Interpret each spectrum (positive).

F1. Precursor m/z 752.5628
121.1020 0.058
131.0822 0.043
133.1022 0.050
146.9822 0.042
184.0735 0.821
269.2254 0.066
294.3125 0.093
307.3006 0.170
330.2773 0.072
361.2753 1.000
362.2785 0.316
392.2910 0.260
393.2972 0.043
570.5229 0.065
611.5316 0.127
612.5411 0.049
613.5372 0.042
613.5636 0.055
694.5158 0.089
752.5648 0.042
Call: Fragments: 694.5158 C40H73NO6P+, 330.2773 C22H36NO+, 307.3006 C21H39O+, 184.0735 C5H15NO4P+. Composition C43H79NO7P+; not identified further. Retention time: 9.5 min.

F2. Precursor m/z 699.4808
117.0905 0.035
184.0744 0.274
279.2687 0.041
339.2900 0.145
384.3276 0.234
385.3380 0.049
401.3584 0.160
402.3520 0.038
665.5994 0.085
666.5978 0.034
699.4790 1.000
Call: No confident match or formula. Retention time: 9.6 min.

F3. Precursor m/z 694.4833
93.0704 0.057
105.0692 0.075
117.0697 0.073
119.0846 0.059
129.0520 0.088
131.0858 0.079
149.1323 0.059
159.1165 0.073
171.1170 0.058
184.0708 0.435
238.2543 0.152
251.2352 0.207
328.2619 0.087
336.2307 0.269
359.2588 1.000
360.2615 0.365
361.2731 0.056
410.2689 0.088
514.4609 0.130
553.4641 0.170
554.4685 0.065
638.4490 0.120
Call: Main product ions: 638.4490 C36H65NO6P+, 553.4641 C37H61O3+, 514.4609 C34H60NO2+, 359.2588 C23H35O3+, 251.2352 C17H31O+, 238.2543 C16H32N+. Composition C39H69NO7P+; not identified further. Retention time: 9.9 min.

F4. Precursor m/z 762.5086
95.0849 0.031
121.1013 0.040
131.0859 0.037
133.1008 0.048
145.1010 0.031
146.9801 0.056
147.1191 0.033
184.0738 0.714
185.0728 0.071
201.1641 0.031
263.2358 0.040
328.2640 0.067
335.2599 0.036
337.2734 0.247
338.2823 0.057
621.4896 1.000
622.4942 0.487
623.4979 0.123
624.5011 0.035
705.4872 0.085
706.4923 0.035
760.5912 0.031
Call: Fragments: 705.4872 C41H70O7P+, 621.4896 C41H65O4+, 337.2734 C21H37O3+, 328.2640 C22H34NO+, 184.0738 C5H15NO4P+, 133.1008 C10H13+. Composition C43H73NO8P+; not identified further. Likely class: Glycerophospholipids. Retention time: 10.0 min.

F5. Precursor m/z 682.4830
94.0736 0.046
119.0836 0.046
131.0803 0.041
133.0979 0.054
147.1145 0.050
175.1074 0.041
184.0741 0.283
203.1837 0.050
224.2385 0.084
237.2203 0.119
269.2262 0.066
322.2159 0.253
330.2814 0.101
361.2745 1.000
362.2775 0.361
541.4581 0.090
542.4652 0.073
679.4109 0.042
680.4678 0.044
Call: Peaks explained: 361.2745 C23H37O3+, 237.2203 C16H29O+. Composition C38H69NO7P+; not identified further. Likely class: Glycerophospholipids. Retention time: 10.0 min.

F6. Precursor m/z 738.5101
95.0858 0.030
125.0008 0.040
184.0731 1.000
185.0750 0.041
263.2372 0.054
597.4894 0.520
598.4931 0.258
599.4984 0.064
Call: Fragment formulas: 597.4894 C39H65O4+, 263.2372 C18H31O+, 184.0731 C5H15NO4P+. Composition C41H73NO8P+; not identified further. Retention time: 10.1 min.

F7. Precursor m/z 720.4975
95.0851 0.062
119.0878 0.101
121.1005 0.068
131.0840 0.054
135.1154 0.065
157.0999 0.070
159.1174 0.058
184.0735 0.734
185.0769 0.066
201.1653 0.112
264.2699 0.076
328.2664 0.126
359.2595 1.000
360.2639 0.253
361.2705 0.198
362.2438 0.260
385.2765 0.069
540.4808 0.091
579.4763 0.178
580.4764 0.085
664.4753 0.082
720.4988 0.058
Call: Fragments: 362.2438 C18H37NO4P+, 361.2705 C23H37O3+, 264.2699 C18H34N+, 184.0735 C5H15NO4P+, 157.0999 C12H13+, 121.1005 C9H13+. Composition C41H71NO7P+; not identified further. Likely class: Glycerophospholipids. Retention time: 10.2 min.

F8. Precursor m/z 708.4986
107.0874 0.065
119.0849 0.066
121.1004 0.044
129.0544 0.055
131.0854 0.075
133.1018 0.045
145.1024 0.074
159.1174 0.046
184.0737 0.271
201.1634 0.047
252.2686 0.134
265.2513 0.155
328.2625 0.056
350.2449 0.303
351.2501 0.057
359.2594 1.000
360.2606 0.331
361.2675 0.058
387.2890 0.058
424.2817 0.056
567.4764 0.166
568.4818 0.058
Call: Fragments: 359.2594 C23H35O3+, 265.2513 C18H33O+, 184.0737 C5H15NO4P+. Composition C40H71NO7P+; not identified further. Likely class: Glycerophospholipids. Retention time: 10.2 min.

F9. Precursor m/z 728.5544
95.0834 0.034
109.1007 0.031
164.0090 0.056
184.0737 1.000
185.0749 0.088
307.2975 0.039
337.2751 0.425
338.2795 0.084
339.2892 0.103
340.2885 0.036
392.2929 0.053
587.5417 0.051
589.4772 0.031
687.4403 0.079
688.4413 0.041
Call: Main product ions: 587.5417 C39H71O3+, 339.2892 C21H39O3+, 184.0737 C5H15NO4P+. Composition C41H79NO7P+; not identified further. Retention time: 10.3 min.

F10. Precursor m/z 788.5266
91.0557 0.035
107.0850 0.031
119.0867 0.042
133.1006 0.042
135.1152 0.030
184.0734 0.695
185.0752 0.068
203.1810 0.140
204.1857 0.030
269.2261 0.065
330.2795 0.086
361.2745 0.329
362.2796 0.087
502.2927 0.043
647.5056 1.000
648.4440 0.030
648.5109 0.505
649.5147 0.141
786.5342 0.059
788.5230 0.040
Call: Peaks explained: 647.5056 C43H67O4+, 184.0734 C5H15NO4P+. Composition C45H75NO8P+; not identified further. Likely class: Glycerophospholipids. Retention time: 10.3 min.

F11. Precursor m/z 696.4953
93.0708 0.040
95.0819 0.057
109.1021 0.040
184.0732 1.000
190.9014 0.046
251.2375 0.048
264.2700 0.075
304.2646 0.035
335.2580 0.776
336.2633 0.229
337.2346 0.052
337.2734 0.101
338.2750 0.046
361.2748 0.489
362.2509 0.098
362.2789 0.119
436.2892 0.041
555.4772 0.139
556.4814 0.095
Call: Assigned ions: 335.2580 C21H35O3+, 184.0732 C5H15NO4P+. Composition C39H71NO7P+; not identified further. Likely class: Glycerophospholipids. Retention time: 10.4 min.

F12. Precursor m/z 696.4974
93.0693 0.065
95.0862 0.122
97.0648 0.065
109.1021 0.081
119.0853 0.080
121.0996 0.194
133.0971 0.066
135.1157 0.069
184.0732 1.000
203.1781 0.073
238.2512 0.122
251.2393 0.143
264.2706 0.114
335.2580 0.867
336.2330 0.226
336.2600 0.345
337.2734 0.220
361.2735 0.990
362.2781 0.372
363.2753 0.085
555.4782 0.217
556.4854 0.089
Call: Assigned ions: 361.2735 C23H37O3+, 184.0732 C5H15NO4P+. Composition C39H71NO7P+; not identified further. Likely class: Glycerophospholipids. Retention time: 10.4 min.

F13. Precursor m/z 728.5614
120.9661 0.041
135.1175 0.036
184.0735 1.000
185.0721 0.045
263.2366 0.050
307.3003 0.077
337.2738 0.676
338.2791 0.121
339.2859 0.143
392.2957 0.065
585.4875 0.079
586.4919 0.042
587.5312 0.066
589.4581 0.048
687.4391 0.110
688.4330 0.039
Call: Fragment formulas: 585.4875 C38H65O4+, 337.2738 C21H37O3+, 307.3003 C21H39O+, 184.0735 C5H15NO4P+. Composition C41H79NO7P+; not identified further. Likely class: Glycerophospholipids. Retention time: 10.4 min.

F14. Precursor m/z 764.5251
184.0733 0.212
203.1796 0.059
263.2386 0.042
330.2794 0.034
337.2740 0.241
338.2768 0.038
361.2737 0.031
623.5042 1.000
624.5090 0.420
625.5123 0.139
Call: Fragments: 337.2740 C21H37O3+, 203.1796 C15H23+, 184.0733 C5H15NO4P+. Composition C43H75NO8P+; not identified further. Likely class: Glycerophospholipids. Retention time: 10.5 min.

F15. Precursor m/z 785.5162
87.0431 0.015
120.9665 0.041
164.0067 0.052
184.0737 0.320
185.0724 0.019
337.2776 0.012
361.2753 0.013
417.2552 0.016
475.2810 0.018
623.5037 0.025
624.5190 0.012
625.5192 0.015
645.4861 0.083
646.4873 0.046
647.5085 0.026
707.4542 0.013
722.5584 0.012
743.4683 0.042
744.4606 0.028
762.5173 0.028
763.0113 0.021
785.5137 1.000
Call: No annotation. Retention time: 10.5 min.

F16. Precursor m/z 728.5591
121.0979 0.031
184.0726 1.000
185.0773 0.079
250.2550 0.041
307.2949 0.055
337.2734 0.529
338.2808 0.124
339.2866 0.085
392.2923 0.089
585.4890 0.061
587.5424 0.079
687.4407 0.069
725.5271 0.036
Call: Fragment formulas: 338.2808 C17H41NO3P+, 337.2734 C21H37O3+, 184.0726 C5H15NO4P+. Composition C41H79NO7P+; not identified further. Likely class: Glycerophospholipids. Retention time: 10.5 min.

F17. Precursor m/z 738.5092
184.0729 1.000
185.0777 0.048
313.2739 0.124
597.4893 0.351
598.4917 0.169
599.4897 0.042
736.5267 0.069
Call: Main product ions: 597.4893 C39H65O4+, 313.2739 C19H37O3+, 184.0729 C5H15NO4P+. Composition C41H73NO8P+; not identified further. Likely class: Glycerophospholipids. Retention time: 10.5 min.

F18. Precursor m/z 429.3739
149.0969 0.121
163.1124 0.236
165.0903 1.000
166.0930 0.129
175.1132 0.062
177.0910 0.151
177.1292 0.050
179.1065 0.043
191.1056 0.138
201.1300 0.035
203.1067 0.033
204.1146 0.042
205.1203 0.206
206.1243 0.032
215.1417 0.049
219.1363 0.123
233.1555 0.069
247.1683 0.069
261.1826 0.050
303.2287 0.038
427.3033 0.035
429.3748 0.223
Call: Assigned ions: 205.1203 C13H17O2+, 165.0903 C10H13O2+, 163.1124 C11H15O+. Composition C29H49O2+; not identified further. Retention time: 10.5 min.
Ranked candidates for C29H48O2 [M+H]+: Cc1c(C)c2c(c(C)c1O)CCC(C)(C=CCC(C)CCCC(C)CCCC(C)C)O2 0.26 | something else 0.74

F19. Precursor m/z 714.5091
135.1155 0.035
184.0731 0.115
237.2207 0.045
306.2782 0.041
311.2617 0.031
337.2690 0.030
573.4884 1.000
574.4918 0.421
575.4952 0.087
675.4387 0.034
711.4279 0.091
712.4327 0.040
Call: Main product ions: 573.4884 C37H65O4+, 306.2782 C20H36NO+, 237.2207 C16H29O+, 184.0731 C5H15NO4P+. Composition C39H73NO8P+; not identified further. Likely class: Glycerophospholipids. Retention time: 10.6 min.

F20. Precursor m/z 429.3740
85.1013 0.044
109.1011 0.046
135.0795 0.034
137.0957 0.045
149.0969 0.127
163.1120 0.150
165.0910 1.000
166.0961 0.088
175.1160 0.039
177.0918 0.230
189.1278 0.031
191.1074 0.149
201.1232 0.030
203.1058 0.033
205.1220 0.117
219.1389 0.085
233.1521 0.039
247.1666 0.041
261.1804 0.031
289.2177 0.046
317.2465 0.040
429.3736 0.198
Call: Composition C29H49O2+; not identified further. Likely class: Prenol lipids. Retention time: 10.6 min.
Ranked candidates: Cc1c(C)c2c(c(C)c1O)C=CC(C)(CCCC(C)CCCC(C)CCCC(C)C)O2 as [M+H]+ 0.12 | Tocopherylquinone, CC1=C(C)C(=O)C(CCC(C)(O)CCCC(C)CCCC(C)CCCC(C)C)=C(C)C1=O as [M+H-H2O]+ 0.09 | Cc1c(C)c2c(c(C)c1O)CCC(C)(CCCC(C)CCCC(C)CCCC(C)(C)O)O2 as [M+H-H2O]+ 0.04 | 13-hydroxy-alpha-tocopherol, Cc1c(C)c2c(c(C)c1O)CCC(C)(CCCC(C)CCCC(C)CCCC(C)CO)O2 as [M+H-H2O]+ 0.03 | something else 0.72

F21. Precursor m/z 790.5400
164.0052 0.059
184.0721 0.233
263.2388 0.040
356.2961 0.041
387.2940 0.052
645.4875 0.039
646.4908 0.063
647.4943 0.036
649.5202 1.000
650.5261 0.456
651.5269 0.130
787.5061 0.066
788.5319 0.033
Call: Assigned ions: 356.2961 C24H38NO+, 184.0721 C5H15NO4P+. Composition C45H77NO8P+; not identified further. Likely class: Glycerophospholipids. Retention time: 10.6 min.

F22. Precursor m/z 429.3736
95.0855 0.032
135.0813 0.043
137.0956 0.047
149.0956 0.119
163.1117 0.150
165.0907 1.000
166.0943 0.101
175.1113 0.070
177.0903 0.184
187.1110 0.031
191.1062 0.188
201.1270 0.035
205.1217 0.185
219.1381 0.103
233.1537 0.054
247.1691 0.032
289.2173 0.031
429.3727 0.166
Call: Fragment formulas: 205.1217 C13H17O2+, 191.1062 C12H15O2+, 177.0903 C11H13O2+, 165.0907 C10H13O2+, 163.1117 C11H15O+, 149.0956 C10H13O+. Composition C29H49O2+; not identified further. Likely class: Prenol lipids. Retention time: 10.7 min.

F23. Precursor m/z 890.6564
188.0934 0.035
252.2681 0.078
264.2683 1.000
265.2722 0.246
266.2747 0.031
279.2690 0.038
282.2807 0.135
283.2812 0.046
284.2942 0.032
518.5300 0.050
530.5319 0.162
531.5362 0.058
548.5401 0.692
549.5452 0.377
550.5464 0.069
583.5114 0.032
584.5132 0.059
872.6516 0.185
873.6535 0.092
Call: Ion C48H92NO13+, likely [M+H]+ of C48H91NO13; structure open. Likely class: Sphingolipids. Retention time: 10.7 min.

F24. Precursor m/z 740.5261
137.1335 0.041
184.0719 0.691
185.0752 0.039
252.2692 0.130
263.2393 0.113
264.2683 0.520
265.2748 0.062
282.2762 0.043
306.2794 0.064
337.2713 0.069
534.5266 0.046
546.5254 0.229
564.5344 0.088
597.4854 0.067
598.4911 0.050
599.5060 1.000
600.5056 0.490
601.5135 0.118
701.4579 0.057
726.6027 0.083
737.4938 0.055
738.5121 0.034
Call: Peaks explained: 599.5060 C39H67O4+, 264.2683 C18H34N+, 184.0719 C5H15NO4P+. Composition C41H75NO8P+; not identified further. Likely class: Glycerophospholipids. Retention time: 10.8 min.

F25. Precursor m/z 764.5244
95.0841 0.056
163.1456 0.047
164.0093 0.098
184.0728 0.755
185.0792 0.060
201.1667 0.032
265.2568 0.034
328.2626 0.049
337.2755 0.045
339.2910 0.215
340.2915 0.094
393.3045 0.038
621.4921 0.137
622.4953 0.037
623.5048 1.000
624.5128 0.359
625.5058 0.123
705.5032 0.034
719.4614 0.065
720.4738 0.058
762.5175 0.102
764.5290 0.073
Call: Peaks explained: 624.5128 C37H71NO4P+, 623.5048 C41H67O4+, 184.0728 C5H15NO4P+. Composition C43H75NO8P+; not identified further. Likely class: Glycerophospholipids. Retention time: 11.0 min.

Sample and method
Source given for the study: food metagenome
Acquired on: maXis
Study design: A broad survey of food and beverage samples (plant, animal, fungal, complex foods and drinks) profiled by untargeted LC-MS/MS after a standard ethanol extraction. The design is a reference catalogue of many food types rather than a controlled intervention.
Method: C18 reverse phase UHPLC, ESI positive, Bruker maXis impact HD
Setting: solid material, frozen
Material: Beef_steaks_and_meat_raw
Extract: ethanol-water (19:1)
Dataset: GFOP - Food - Beverage - Data set 1
Keywords: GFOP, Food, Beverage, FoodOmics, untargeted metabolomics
